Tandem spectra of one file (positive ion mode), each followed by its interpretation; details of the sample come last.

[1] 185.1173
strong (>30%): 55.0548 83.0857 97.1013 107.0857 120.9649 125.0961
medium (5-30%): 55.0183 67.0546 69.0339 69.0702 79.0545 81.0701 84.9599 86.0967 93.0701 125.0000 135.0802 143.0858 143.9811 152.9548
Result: Ion formula C10H17O3+; adduct and structure open. RT 6.5 min.
Fragment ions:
135.0802 C9H11O+
125.0961 C8H13O+
107.0857 C8H11+
97.1013 C7H13+
93.0701 C7H9+
83.0857 C6H11+
81.0701 C6H9+
79.0545 C6H7+
69.0702 C5H9+
69.0339 C4H5O+
67.0546 C5H7+
55.0548 C4H7+
55.0183 C3H3O+

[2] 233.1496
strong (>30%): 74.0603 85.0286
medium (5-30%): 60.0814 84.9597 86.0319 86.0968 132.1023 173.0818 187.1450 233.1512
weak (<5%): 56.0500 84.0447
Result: C10H21N2O4+; most likely C10H20N2O4 as [M+H]+. No structure assigned. Likely class: Carboxylic acids and derivatives. RT 0.6 min.
Fragment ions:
233.1512 C10H21N2O4+ precursor
187.1450 C9H19N2O2+
173.0818 C8H13O4+
132.1023 C6H14NO2+
86.0968 C5H12N+
85.0286 C4H5O2+
84.0447 C4H6NO+
74.0603 C3H8NO+
60.0814 C3H10N+
56.0500 C3H6N+

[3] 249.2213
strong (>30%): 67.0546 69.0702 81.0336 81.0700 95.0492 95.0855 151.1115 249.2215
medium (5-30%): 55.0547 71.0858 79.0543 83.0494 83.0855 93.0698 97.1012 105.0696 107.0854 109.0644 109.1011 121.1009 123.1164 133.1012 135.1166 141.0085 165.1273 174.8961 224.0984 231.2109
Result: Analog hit: FA 18:3;O | [M+H]+ | delta -46.0055 | -CH2O2. Ion C17H29O+, neutral C17H28O. The scaffold is a hypothesis. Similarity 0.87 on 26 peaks. RT 7.5 min.
Fragment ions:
249.2215 C17H29O+ precursor
231.2109 C17H27+
165.1273 C11H17O+
151.1115 C10H15O+
135.1166 C10H15+
133.1012 C10H13+
123.1164 C9H15+
121.1009 C9H13+
109.1011 C8H13+
109.0644 C7H9O+
107.0854 C8H11+
105.0696 C8H9+
97.1012 C7H13+
95.0855 C7H11+
95.0492 C6H7O+
93.0698 C7H9+
83.0855 C6H11+
83.0494 C5H7O+
81.0700 C6H9+
81.0336 C5H5O+
79.0543 C6H7+
71.0858 C5H11+
69.0702 C5H9+
67.0546 C5H7+
55.0547 C4H7+

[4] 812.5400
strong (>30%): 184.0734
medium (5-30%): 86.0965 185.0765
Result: Ion formula C44H79NO10P+; adduct and structure open. Likely class: Glycerophospholipids. RT 8.2 min.
Fragment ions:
184.0734 C5H15NO4P+
86.0965 C5H12N+

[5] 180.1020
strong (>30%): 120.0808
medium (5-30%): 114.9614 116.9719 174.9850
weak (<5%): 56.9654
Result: C10H14NO2+; most likely C10H13NO2 as [M+H]+. No structure assigned. RT 1.3 min.
Chance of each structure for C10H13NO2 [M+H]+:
Methyl l-phenylalaninate, COC(=O)C(N)Cc1ccccc1: 25%
something else: 75%
Fragment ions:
120.0808 C8H10N+

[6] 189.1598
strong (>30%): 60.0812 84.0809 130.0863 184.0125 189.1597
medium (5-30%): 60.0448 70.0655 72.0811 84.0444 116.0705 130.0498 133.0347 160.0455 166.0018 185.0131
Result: Ion formula C9H21N2O2+; adduct and structure open. Likely class: Carboxylic acids and derivatives. RT 0.2 min.
Fragment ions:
189.1597 C9H21N2O2+ precursor
130.0863 C6H12NO2+
116.0705 C5H10NO2+
84.0809 C5H10N+
84.0444 C4H6NO+
72.0811 C4H10N+
70.0655 C4H8N+
60.0812 C3H10N+
60.0448 C2H6NO+

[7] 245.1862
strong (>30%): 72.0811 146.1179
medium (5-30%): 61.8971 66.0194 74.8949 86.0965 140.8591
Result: C12H25N2O3+; most likely C12H24N2O3 as [M+H]+. No structure assigned. Likely class: Carboxylic acids and derivatives. RT 2.7 min.
Fragment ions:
146.1179 C7H16NO2+
86.0965 C5H12N+
72.0811 C4H10N+

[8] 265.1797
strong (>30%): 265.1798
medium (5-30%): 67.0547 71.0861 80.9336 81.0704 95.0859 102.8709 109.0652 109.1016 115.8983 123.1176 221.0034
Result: Ion formula C16H25O3+; adduct and structure open. RT 5.8 min.
Chance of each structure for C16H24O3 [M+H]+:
C=C1OC(=O)OC1(C)CCC=C(C)CCC=C(C)C: 16%
COC1C=C(CCC2(C)C(C)=CCCC2C)C(=O)O1: 8%
COC(=O)CCC(C)=CCC1(C)CCC=C(C)C1=O: 5%
COC1(CC=C(C)CCC=C(C)C)C=C(C)C(=O)O1: 4%
something else: 67%
Fragment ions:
265.1798 C16H25O3+ precursor
123.1176 C9H15+
109.1016 C8H13+
109.0652 C7H9O+
95.0859 C7H11+
81.0704 C6H9+
71.0861 C5H11+
67.0547 C5H7+

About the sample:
Source: Mus musculus
Instrument: Q Exactive
Sex: female
Material: adrenal gland
Method: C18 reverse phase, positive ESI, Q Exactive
Extract: methanol-water (1:1)
Title: ABX 3D Mouse Plates 17-21
MassIVE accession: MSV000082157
